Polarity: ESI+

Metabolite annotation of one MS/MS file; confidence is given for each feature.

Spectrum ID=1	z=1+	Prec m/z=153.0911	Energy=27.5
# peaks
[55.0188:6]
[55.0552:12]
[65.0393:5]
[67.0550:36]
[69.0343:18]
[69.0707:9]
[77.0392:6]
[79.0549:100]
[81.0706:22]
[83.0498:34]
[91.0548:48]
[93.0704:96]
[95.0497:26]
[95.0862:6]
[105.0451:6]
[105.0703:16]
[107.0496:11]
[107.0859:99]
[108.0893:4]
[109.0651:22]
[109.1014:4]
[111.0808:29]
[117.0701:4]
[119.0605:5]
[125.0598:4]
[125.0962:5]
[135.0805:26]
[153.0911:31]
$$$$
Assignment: Composition C9H13O2+; not identified further.
Assigned peaks: 153.0911 C9H13O2+ (precursor); 135.0805 C9H11O+ loss of H2O; 125.0962 C8H13O+ loss of CO; 125.0598 C7H9O2+ loss of C2H4; 111.0808 C7H11O+ loss of C2H2O; 109.1014 C8H13+ loss of CO2; 109.0651 C7H9O+ loss of C2H4O; 107.0859 C8H11+ loss of CH2O2; 107.0496 C7H7O+ loss of C2H6O; 105.0703 C8H9+ loss of CH4O2; 95.0862 C7H11+ loss of C2H2O2; 95.0497 C6H7O+ loss of C3H6O; 93.0704 C7H9+ loss of C2H4O2; 91.0548 C7H7+ loss of C2H6O2; 83.0498 C5H7O+ loss of C4H6O; 81.0706 C6H9+ loss of C3H4O2; 79.0549 C6H7+ loss of C3H6O2; 77.0392 C6H5+ loss of C3H8O2; 69.0707 C5H9+ loss of C4H4O2; 69.0343 C4H5O+ loss of C5H8O; 67.0550 C5H7+ loss of C4H6O2; 65.0393 C5H5+ loss of C4H8O2; 55.0552 C4H7+ loss of C5H6O2; 55.0188 C3H3O+ loss of C6H10O

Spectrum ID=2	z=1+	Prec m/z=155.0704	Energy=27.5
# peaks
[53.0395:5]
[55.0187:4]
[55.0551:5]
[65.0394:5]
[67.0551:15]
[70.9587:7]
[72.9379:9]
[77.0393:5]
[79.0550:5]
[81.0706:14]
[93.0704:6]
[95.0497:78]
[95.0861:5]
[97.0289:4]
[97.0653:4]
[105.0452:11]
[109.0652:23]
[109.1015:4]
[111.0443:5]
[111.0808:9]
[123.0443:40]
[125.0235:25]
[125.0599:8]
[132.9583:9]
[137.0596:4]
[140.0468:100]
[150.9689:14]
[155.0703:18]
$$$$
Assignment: Likely formula C8H10O3 ([M+H]+, ion C8H11O3+).
Assigned peaks: 155.0703 C8H11O3+ (precursor); 140.0468 C7H8O3+•; 125.0599 C7H9O2+ loss of CH2O; 125.0235 C6H5O3+ loss of C2H6; 123.0443 C7H7O2+ loss of CH4O; 111.0808 C7H11O+ loss of CO2; 111.0443 C6H7O2+ loss of C2H4O; 109.0652 C7H9O+ loss of CH2O2; 95.0497 C6H7O+ loss of C2H4O2; 93.0704 C7H9+ loss of CH2O3; 81.0706 C6H9+ loss of C2H2O3; 79.0550 C6H7+ loss of C2H4O3; 77.0393 C6H5+ loss of C2H6O3; 67.0551 C5H7+ loss of C3H4O3; 65.0394 C5H5+ loss of C3H6O3; 55.0551 C4H7+; 55.0187 C3H3O+; 53.0395 C4H5+
Ranked candidates for C8H10O3 [M+H]+: 49% Syringol, COc1cccc(OC)c1O; 5% 2,5-Dimethoxyphenol, COc1ccc(OC)c(O)c1; 46% other

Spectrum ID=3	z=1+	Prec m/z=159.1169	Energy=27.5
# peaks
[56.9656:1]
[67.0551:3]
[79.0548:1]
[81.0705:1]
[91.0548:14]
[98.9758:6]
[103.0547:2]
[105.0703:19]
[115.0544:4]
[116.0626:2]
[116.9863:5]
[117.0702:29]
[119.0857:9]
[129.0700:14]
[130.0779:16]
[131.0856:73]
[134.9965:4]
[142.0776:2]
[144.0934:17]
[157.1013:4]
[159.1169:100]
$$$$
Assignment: Composition C12H15+; not identified further.
Assigned peaks: 159.1169 C12H15+ (precursor); 144.0934 C11H12+•; 131.0856 C10H11+ loss of C2H4; 130.0779 C10H10+•; 129.0700 C10H9+ loss of C2H6; 119.0857 C9H11+ loss of C3H4; 117.0702 C9H9+ loss of C3H6; 115.0544 C9H7+ loss of C3H8; 105.0703 C8H9+ loss of C4H6; 91.0548 C7H7+ loss of C5H8; 67.0551 C5H7+ loss of C7H8

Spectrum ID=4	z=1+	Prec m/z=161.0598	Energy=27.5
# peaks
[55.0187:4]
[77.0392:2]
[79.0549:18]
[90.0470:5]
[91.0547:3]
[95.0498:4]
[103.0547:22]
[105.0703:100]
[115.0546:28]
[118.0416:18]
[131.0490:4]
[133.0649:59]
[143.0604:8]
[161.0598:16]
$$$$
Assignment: Composition C10H9O2+; not identified further.
Assigned peaks: 161.0598 C10H9O2+ (precursor); 133.0649 C9H9O+ loss of CO; 131.0490 C9H7O+ loss of CH2O; 118.0416 C8H6O+•; 115.0546 C9H7+ loss of CH2O2; 105.0703 C8H9+ loss of C2O2; 103.0547 C8H7+ loss of C2H2O2; 95.0498 C6H7O+ loss of C4H2O; 79.0549 C6H7+ loss of C4H2O2
Ranked candidates for C10H8O2 [M+H]+: 9% Viburtinal, Cc1cocc2c(C=O)ccc1-2; 4% 3-methyl-1-benzofuran-7-carbaldehyde, Cc1coc2c(C=O)cccc12; 87% other

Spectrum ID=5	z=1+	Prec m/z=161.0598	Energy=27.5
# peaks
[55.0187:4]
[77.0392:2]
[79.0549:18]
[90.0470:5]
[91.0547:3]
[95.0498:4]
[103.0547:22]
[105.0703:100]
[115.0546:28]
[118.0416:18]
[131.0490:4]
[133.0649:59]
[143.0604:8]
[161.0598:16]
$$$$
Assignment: Composition C10H9O2+; not identified further.
Assigned peaks: 161.0598 C10H9O2+ (precursor); 133.0649 C9H9O+ loss of CO; 131.0490 C9H7O+ loss of CH2O; 118.0416 C8H6O+•; 115.0546 C9H7+ loss of CH2O2; 105.0703 C8H9+ loss of C2O2; 103.0547 C8H7+ loss of C2H2O2; 95.0498 C6H7O+ loss of C4H2O; 79.0549 C6H7+ loss of C4H2O2
Ranked candidates for C10H8O2 [M+H]+: 9% Viburtinal, Cc1cocc2c(C=O)ccc1-2; 4% 3-methyl-1-benzofuran-7-carbaldehyde, Cc1coc2c(C=O)cccc12; 87% other

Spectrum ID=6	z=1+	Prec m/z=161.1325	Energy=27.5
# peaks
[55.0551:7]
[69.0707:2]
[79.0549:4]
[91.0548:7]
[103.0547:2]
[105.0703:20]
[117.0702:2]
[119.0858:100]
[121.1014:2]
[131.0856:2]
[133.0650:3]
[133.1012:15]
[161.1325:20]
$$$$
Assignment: Composition C12H17+; not identified further.
Assigned peaks: 161.1325 C12H17+ (precursor); 133.1012 C10H13+ loss of C2H4; 119.0858 C9H11+ loss of C3H6; 105.0703 C8H9+ loss of C4H8; 91.0548 C7H7+ loss of C5H10; 55.0551 C4H7+

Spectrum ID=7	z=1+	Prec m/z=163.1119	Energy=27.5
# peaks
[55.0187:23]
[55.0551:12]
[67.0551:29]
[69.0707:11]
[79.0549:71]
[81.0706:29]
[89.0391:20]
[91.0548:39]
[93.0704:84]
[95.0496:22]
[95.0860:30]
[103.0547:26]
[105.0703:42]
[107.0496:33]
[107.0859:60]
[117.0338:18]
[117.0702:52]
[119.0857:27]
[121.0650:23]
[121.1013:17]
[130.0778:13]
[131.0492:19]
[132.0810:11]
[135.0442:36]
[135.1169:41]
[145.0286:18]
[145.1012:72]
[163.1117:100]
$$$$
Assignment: Composition C11H15O+; not identified further.
Assigned peaks: 163.1117 C11H15O+ (precursor); 145.1012 C11H13+ loss of H2O; 135.1169 C10H15+ loss of CO; 130.0778 C10H10+•; 121.1013 C9H13+ loss of C2H2O; 121.0650 C8H9O+ loss of C3H6; 119.0857 C9H11+ loss of C2H4O; 117.0702 C9H9+ loss of C2H6O; 107.0859 C8H11+ loss of C3H4O; 107.0496 C7H7O+ loss of C4H8; 105.0703 C8H9+ loss of C3H6O; 103.0547 C8H7+ loss of C3H8O; 95.0860 C7H11+ loss of C4H4O; 95.0496 C6H7O+ loss of C5H8; 93.0704 C7H9+ loss of C4H6O; 91.0548 C7H7+ loss of C4H8O; 89.0391 C7H5+ loss of C4H10O; 81.0706 C6H9+ loss of C5H6O; 79.0549 C6H7+ loss of C5H8O; 69.0707 C5H9+ loss of C6H6O; 67.0551 C5H7+ loss of C6H8O; 55.0551 C4H7+; 55.0187 C3H3O+

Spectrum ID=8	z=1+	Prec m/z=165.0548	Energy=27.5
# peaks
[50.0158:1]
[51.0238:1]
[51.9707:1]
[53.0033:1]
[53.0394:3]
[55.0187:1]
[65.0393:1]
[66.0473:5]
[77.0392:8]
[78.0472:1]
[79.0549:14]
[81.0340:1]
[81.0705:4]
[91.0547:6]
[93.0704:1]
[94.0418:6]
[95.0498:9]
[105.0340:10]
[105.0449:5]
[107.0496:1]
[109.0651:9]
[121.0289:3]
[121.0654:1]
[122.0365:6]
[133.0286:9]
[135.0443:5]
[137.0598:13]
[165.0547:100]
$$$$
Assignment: Composition C9H9O3+; not identified further.
Assigned peaks: 165.0547 C9H9O3+ (precursor); 137.0598 C8H9O2+ loss of CO; 135.0443 C8H7O2+ loss of CH2O; 133.0286 C8H5O2+ loss of CH4O; 122.0365 C7H6O2+•; 121.0654 C8H9O+ loss of CO2; 121.0289 C7H5O2+ loss of C2H4O; 109.0651 C7H9O+ loss of C2O2; 105.0340 C7H5O+ loss of C2H4O2; 95.0498 C6H7O+ loss of C3H2O2; 94.0418 C6H6O+•; 93.0704 C7H9+ loss of C2O3; 91.0547 C7H7+ loss of C2H2O3; 81.0705 C6H9+ loss of C3O3; 81.0340 C5H5O+ loss of C4H4O2; 79.0549 C6H7+ loss of C3H2O3; 77.0392 C6H5+ loss of C3H4O3; 65.0393 C5H5+; 55.0187 C3H3O+; 53.0394 C4H5+; 51.0238 C4H3+

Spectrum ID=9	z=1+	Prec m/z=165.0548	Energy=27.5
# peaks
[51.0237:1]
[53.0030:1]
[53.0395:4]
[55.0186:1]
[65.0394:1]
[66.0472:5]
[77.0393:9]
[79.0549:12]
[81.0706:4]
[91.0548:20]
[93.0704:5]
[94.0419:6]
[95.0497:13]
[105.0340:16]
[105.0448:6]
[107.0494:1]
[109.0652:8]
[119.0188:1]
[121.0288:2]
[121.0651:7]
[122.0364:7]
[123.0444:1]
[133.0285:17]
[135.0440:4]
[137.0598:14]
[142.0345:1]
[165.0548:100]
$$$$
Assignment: Composition C9H9O3+; not identified further.
Assigned peaks: 165.0548 C9H9O3+ (precursor); 137.0598 C8H9O2+ loss of CO; 135.0440 C8H7O2+ loss of CH2O; 133.0285 C8H5O2+ loss of CH4O; 123.0444 C7H7O2+ loss of C2H2O; 122.0364 C7H6O2+•; 121.0651 C8H9O+ loss of CO2; 121.0288 C7H5O2+ loss of C2H4O; 109.0652 C7H9O+ loss of C2O2; 105.0340 C7H5O+ loss of C2H4O2; 95.0497 C6H7O+ loss of C3H2O2; 94.0419 C6H6O+•; 93.0704 C7H9+ loss of C2O3; 91.0548 C7H7+ loss of C2H2O3; 81.0706 C6H9+ loss of C3O3; 79.0549 C6H7+ loss of C3H2O3; 77.0393 C6H5+ loss of C3H4O3; 65.0394 C5H5+; 55.0186 C3H3O+; 53.0395 C4H5+; 51.0237 C4H3+

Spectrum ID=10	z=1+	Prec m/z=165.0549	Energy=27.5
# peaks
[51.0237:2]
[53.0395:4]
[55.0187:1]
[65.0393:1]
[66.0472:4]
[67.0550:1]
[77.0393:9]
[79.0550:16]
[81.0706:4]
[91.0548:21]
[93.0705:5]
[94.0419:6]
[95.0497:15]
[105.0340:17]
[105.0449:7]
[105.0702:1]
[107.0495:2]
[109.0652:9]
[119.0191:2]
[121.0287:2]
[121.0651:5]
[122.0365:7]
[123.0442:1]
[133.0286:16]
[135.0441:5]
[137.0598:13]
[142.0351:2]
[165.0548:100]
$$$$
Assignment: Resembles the [M+H]+ spectrum of 5,7-Dimethoxyphthalide (COc1cc2c(c(OC)c1)C(=O)OC2, m/z 195.0652); the precursor differs by -CH2O. So [M+H]+ of C9H8O3. Treat the relationship as a lead only.
Assigned peaks: 165.0548 C9H9O3+ (precursor); 137.0598 C8H9O2+ loss of CO; 135.0441 C8H7O2+ loss of CH2O; 133.0286 C8H5O2+ loss of CH4O; 123.0442 C7H7O2+ loss of C2H2O; 122.0365 C7H6O2+•; 121.0651 C8H9O+ loss of CO2; 121.0287 C7H5O2+ loss of C2H4O; 109.0652 C7H9O+ loss of C2O2; 105.0340 C7H5O+ loss of C2H4O2; 95.0497 C6H7O+ loss of C3H2O2; 94.0419 C6H6O+•; 93.0705 C7H9+ loss of C2O3; 91.0548 C7H7+ loss of C2H2O3; 81.0706 C6H9+ loss of C3O3; 79.0550 C6H7+ loss of C3H2O3; 77.0393 C6H5+ loss of C3H4O3; 67.0550 C5H7+ loss of C4H2O3; 65.0393 C5H5+; 55.0187 C3H3O+; 53.0395 C4H5+; 51.0237 C4H3+

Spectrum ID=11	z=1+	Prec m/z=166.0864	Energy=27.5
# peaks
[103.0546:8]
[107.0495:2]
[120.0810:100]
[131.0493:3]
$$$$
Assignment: [M+H]+, C9H11NO2, NC(Cc1ccccc1)C(=O)O, Phenylalanine [level 2].
Assigned peaks: 131.0493 C9H7O+ loss of H2O + NH3; 120.0810 C8H10N+ loss of CH2O2; 107.0495 C7H7O+ loss of C2H5NO; 103.0546 C8H7+ loss of CH5NO2

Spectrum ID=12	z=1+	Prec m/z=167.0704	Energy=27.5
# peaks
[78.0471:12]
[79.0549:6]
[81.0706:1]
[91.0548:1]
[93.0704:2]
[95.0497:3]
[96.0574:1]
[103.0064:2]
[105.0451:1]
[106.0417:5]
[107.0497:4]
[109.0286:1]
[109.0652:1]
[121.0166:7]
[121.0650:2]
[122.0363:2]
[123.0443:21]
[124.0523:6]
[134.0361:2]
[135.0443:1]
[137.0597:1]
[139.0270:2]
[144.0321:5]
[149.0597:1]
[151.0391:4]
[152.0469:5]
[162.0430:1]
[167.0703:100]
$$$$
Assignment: Composition C9H11O3+; not identified further.
Assigned peaks: 167.0703 C9H11O3+ (precursor); 152.0469 C8H8O3+•; 151.0391 C8H7O3+ loss of CH4; 149.0597 C9H9O2+ loss of H2O; 137.0597 C8H9O2+ loss of CH2O; 135.0443 C8H7O2+ loss of CH4O; 124.0523 C7H8O2+•; 123.0443 C7H7O2+ loss of C2H4O; 122.0363 C7H6O2+•; 121.0650 C8H9O+ loss of CH2O2; 109.0652 C7H9O+ loss of C2H2O2; 109.0286 C6H5O2+ loss of C3H6O; 107.0497 C7H7O+ loss of C2H4O2; 106.0417 C7H6O+•; 95.0497 C6H7O+ loss of C3H4O2; 93.0704 C7H9+ loss of C2H2O3; 91.0548 C7H7+ loss of C2H4O3; 81.0706 C6H9+ loss of C3H2O3; 79.0549 C6H7+ loss of C3H4O3; 78.0471 C6H6+•
Ranked candidates for C9H12O4 [M+H-H2O]+: 29% COc1cc(CO)cc(OC)c1O; 71% other

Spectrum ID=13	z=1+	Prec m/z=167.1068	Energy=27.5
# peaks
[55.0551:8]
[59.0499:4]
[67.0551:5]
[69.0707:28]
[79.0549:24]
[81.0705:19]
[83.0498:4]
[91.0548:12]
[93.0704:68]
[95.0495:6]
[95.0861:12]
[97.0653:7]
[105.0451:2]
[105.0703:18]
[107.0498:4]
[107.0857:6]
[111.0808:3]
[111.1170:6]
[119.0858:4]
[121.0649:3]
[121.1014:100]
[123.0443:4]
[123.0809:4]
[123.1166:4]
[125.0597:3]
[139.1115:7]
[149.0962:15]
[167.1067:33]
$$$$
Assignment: Likely formula C10H14O2 ([M+H]+, ion C10H15O2+).
Assigned peaks: 167.1067 C10H15O2+ (precursor); 149.0962 C10H13O+ loss of H2O; 139.1115 C9H15O+ loss of CO; 123.1166 C9H15+ loss of CO2; 123.0809 C8H11O+ loss of C2H4O; 121.1014 C9H13+ loss of CH2O2; 111.1170 C8H15+ loss of C2O2; 107.0857 C8H11+ loss of C2H4O2; 105.0703 C8H9+ loss of C2H6O2; 97.0653 C6H9O+ loss of C4H6O; 95.0861 C7H11+ loss of C3H4O2; 95.0495 C6H7O+ loss of C4H8O; 93.0704 C7H9+ loss of C3H6O2; 91.0548 C7H7+ loss of C3H8O2; 81.0705 C6H9+ loss of C4H6O2; 79.0549 C6H7+ loss of C4H8O2; 69.0707 C5H9+ loss of C5H6O2; 67.0551 C5H7+; 55.0551 C4H7+
Ranked candidates for C10H14O2 [M+H]+: 8% Nepetalactone, CC1=COC(=O)C2C(C)CCC12; 8% 3-propan-2-ylidene-5-prop-1-en-2-yloxolan-2-one, C=C(C)C1CC(=C(C)C)C(=O)O1; 4% Mintlactone, CC1=C2CCC(C)CC2OC1=O; 4% 2,4-dimethyl-3-(2-methylprop-1-enyl)-2H-furan-5-one, CC(C)=CC1=C(C)C(=O)OC1C; 76% other

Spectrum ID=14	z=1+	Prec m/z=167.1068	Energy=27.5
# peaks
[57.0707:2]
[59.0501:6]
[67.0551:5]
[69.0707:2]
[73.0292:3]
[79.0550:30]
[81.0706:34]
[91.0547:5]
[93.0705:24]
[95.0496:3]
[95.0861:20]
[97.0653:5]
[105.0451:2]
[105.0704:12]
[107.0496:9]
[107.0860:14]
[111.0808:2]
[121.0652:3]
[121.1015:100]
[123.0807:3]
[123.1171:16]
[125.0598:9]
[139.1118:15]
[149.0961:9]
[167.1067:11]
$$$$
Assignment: Likely formula C10H14O2 ([M+H]+, ion C10H15O2+).
Assigned peaks: 167.1067 C10H15O2+ (precursor); 149.0961 C10H13O+ loss of H2O; 139.1118 C9H15O+ loss of CO; 125.0598 C7H9O2+ loss of C3H6; 123.1171 C9H15+ loss of CO2; 121.1015 C9H13+ loss of CH2O2; 107.0860 C8H11+ loss of C2H4O2; 107.0496 C7H7O+ loss of C3H8O; 105.0704 C8H9+ loss of C2H6O2; 97.0653 C6H9O+ loss of C4H6O; 95.0861 C7H11+ loss of C3H4O2; 93.0705 C7H9+ loss of C3H6O2; 91.0547 C7H7+ loss of C3H8O2; 81.0706 C6H9+ loss of C4H6O2; 79.0550 C6H7+ loss of C4H8O2; 67.0551 C5H7+; 59.0501 C3H7O+
Ranked candidates for C10H14O2 [M+H]+: 8% Nepetalactone, CC1=COC(=O)C2C(C)CCC12; 8% 3-propan-2-ylidene-5-prop-1-en-2-yloxolan-2-one, C=C(C)C1CC(=C(C)C)C(=O)O1; 4% Mintlactone, CC1=C2CCC(C)CC2OC1=O; 4% 2,4-dimethyl-3-(2-methylprop-1-enyl)-2H-furan-5-one, CC(C)=CC1=C(C)C(=O)OC1C; 76% other

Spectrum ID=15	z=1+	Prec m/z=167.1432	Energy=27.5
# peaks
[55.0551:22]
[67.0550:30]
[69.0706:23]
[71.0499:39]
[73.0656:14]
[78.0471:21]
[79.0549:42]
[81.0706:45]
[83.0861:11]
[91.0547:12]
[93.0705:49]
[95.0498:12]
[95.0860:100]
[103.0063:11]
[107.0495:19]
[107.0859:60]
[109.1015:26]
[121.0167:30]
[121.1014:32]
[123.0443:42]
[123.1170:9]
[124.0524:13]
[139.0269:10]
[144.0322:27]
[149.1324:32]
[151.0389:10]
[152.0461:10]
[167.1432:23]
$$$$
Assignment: Likely formula C11H18O ([M+H]+, ion C11H19O+).
Assigned peaks: 167.1432 C11H19O+ (precursor); 149.1324 C11H17+ loss of H2O; 123.1170 C9H15+ loss of C2H4O; 121.1014 C9H13+ loss of C2H6O; 109.1015 C8H13+ loss of C3H6O; 107.0859 C8H11+ loss of C3H8O; 95.0860 C7H11+ loss of C4H8O; 95.0498 C6H7O+ loss of C5H12; 93.0705 C7H9+ loss of C4H10O; 91.0547 C7H7+ loss of C4H12O; 83.0861 C6H11+ loss of C5H8O; 81.0706 C6H9+ loss of C5H10O; 79.0549 C6H7+ loss of C5H12O; 78.0471 C6H6+•; 73.0656 C4H9O+ loss of C7H10; 71.0499 C4H7O+ loss of C7H12; 69.0706 C5H9+ loss of C6H10O; 67.0550 C5H7+; 55.0551 C4H7+
Ranked candidates for C11H18O [M+H]+: 25% 2-(4-methylcyclohex-3-en-1-yl)but-3-en-2-ol, C=CC(C)(O)C1CC=C(C)CC1; 5% Nopol, CC1(C)C2CC=C(CCO)C1C2; 70% other

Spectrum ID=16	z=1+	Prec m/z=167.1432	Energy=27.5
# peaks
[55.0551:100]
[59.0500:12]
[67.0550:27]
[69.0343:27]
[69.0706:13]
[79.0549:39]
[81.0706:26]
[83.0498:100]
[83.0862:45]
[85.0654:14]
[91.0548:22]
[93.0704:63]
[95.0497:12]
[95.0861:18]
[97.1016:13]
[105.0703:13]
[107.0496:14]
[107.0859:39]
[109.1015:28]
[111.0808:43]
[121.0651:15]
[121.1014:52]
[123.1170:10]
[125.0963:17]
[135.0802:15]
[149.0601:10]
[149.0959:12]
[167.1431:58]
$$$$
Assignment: Likely formula C11H18O ([M+H]+, ion C11H19O+).
Assigned peaks: 167.1431 C11H19O+ (precursor); 125.0963 C8H13O+ loss of C3H6; 123.1170 C9H15+ loss of C2H4O; 121.1014 C9H13+ loss of C2H6O; 111.0808 C7H11O+ loss of C4H8; 109.1015 C8H13+ loss of C3H6O; 107.0859 C8H11+ loss of C3H8O; 105.0703 C8H9+ loss of C3H10O; 97.1016 C7H13+ loss of C4H6O; 95.0861 C7H11+ loss of C4H8O; 95.0497 C6H7O+ loss of C5H12; 93.0704 C7H9+ loss of C4H10O; 91.0548 C7H7+ loss of C4H12O; 85.0654 C5H9O+ loss of C6H10; 83.0862 C6H11+ loss of C5H8O; 83.0498 C5H7O+ loss of C6H12; 81.0706 C6H9+ loss of C5H10O; 79.0549 C6H7+ loss of C5H12O; 69.0706 C5H9+ loss of C6H10O; 69.0343 C4H5O+ loss of C7H14; 67.0550 C5H7+; 59.0500 C3H7O+; 55.0551 C4H7+

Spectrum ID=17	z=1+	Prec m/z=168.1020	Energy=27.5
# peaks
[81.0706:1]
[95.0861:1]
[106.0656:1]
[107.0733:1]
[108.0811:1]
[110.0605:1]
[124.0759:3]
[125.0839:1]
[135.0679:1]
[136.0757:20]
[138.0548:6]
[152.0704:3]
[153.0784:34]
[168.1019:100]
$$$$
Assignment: Likely formula C9H13NO2 ([M+H]+, ion C9H14NO2+).
Assigned peaks: 168.1019 C9H14NO2+ (precursor); 153.0784 C8H11NO2+•; 152.0704 C8H10NO2+ loss of CH4; 138.0548 C7H8NO2+ loss of C2H6; 136.0757 C8H10NO+ loss of CH4O; 124.0759 C7H10NO+ loss of C2H4O

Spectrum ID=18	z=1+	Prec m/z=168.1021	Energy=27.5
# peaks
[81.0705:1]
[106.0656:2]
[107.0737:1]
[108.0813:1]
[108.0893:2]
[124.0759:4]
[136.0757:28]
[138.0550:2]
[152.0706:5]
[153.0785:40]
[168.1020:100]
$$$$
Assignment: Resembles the [M+H]+ spectrum of 2-Methoxy-5-methylaniline (COc1ccc(C)cc1N, m/z 138.0913); the precursor differs by +CH2O. That gives C9H13NO2 ([M+H]+). The link is tentative.
Assigned peaks: 168.1020 C9H14NO2+ (precursor); 153.0785 C8H11NO2+•; 152.0706 C8H10NO2+ loss of CH4; 138.0550 C7H8NO2+ loss of C2H6; 136.0757 C8H10NO+ loss of CH4O; 124.0759 C7H10NO+ loss of C2H4O; 106.0656 C7H8N+ loss of C2H6O2

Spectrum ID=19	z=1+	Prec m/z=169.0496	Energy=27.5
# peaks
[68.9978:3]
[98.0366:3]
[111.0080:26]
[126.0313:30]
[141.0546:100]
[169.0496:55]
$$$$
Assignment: Composition C8H9O4+; not identified further.
Assigned peaks: 169.0496 C8H9O4+ (precursor); 141.0546 C7H9O3+ loss of CO; 126.0313 C6H6O3+•; 111.0080 C5H3O3+ loss of C3H6O

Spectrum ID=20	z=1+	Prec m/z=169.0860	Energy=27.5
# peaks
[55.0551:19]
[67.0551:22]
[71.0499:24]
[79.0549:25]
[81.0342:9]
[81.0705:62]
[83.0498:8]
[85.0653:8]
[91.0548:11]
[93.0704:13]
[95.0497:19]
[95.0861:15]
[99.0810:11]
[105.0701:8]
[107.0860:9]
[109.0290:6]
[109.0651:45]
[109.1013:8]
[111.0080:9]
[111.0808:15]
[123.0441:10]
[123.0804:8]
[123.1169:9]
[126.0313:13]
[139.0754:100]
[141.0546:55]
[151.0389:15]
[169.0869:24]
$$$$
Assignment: Likely formula C9H12O3 ([M+H]+, ion C9H13O3+).
Assigned peaks: 169.0869 C9H13O3+ (precursor); 141.0546 C7H9O3+ loss of C2H4; 139.0754 C8H11O2+ loss of CH2O; 126.0313 C6H6O3+•; 123.0804 C8H11O+ loss of CH2O2; 123.0441 C7H7O2+ loss of C2H6O; 111.0808 C7H11O+ loss of C2H2O2; 111.0080 C5H3O3+ loss of C4H10; 109.0651 C7H9O+ loss of C2H4O2; 109.0290 C6H5O2+ loss of C3H8O; 107.0860 C8H11+ loss of CH2O3; 105.0701 C8H9+ loss of CH2O2 + H2O; 99.0810 C6H11O+ loss of C3H2O2; 95.0861 C7H11+ loss of C2H2O3; 95.0497 C6H7O+ loss of C3H6O2; 93.0704 C7H9+ loss of C2H4O3; 91.0548 C7H7+ loss of C2H6O3; 85.0653 C5H9O+ loss of C4H4O2; 83.0498 C5H7O+ loss of C4H6O2; 81.0705 C6H9+ loss of C3H4O3; 81.0342 C5H5O+ loss of C4H8O2; 79.0549 C6H7+ loss of C3H6O3; 71.0499 C4H7O+ loss of C5H6O2; 67.0551 C5H7+; 55.0551 C4H7+

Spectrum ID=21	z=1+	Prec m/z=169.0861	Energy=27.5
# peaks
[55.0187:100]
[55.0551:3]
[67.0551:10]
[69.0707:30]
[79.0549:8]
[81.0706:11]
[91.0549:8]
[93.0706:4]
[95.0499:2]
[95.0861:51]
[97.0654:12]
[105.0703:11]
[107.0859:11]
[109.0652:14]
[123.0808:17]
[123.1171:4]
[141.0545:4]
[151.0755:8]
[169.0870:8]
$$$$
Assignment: Composition C9H13O3+; not identified further.
Assigned peaks: 169.0870 C9H13O3+ (precursor); 151.0755 C9H11O2+ loss of H2O; 141.0545 C7H9O3+ loss of C2H4; 123.0808 C8H11O+ loss of CH2O2; 109.0652 C7H9O+ loss of C2H4O2; 107.0859 C8H11+ loss of CH2O3; 105.0703 C8H9+ loss of CH2O2 + H2O; 97.0654 C6H9O+ loss of C3H4O2; 95.0861 C7H11+ loss of C2H2O3; 91.0549 C7H7+ loss of C2H6O3; 81.0706 C6H9+ loss of C3H4O3; 79.0549 C6H7+ loss of C3H6O3; 69.0707 C5H9+; 67.0551 C5H7+; 55.0187 C3H3O+

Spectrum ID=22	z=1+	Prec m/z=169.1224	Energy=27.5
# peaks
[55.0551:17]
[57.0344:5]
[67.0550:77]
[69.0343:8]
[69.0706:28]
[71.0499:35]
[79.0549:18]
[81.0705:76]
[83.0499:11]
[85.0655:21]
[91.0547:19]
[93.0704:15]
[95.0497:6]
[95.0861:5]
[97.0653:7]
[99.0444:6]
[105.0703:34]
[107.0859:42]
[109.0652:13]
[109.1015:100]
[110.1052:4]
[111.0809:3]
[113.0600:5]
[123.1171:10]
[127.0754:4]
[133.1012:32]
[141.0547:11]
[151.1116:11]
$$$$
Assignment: Composition C10H17O2+; not identified further.
Assigned peaks: 151.1116 C10H15O+ loss of H2O; 133.1012 C10H13+ loss of 2 H2O; 123.1171 C9H15+ loss of CH2O2; 113.0600 C6H9O2+ loss of C4H8; 109.1015 C8H13+ loss of C2H4O2; 109.0652 C7H9O+ loss of C3H8O; 107.0859 C8H11+ loss of C2H6O2; 105.0703 C8H9+ loss of C2H8O2; 99.0444 C5H7O2+ loss of C5H10; 97.0653 C6H9O+ loss of C4H8O; 95.0861 C7H11+ loss of C3H6O2; 95.0497 C6H7O+ loss of C4H10O; 93.0704 C7H9+ loss of C3H8O2; 91.0547 C7H7+ loss of C3H10O2; 85.0655 C5H9O+ loss of C5H8O; 83.0499 C5H7O+ loss of C5H10O; 81.0705 C6H9+ loss of C4H8O2; 79.0549 C6H7+ loss of C4H10O2; 71.0499 C4H7O+ loss of C6H10O; 69.0706 C5H9+; 69.0343 C4H5O+; 67.0550 C5H7+; 57.0344 C3H5O+; 55.0551 C4H7+
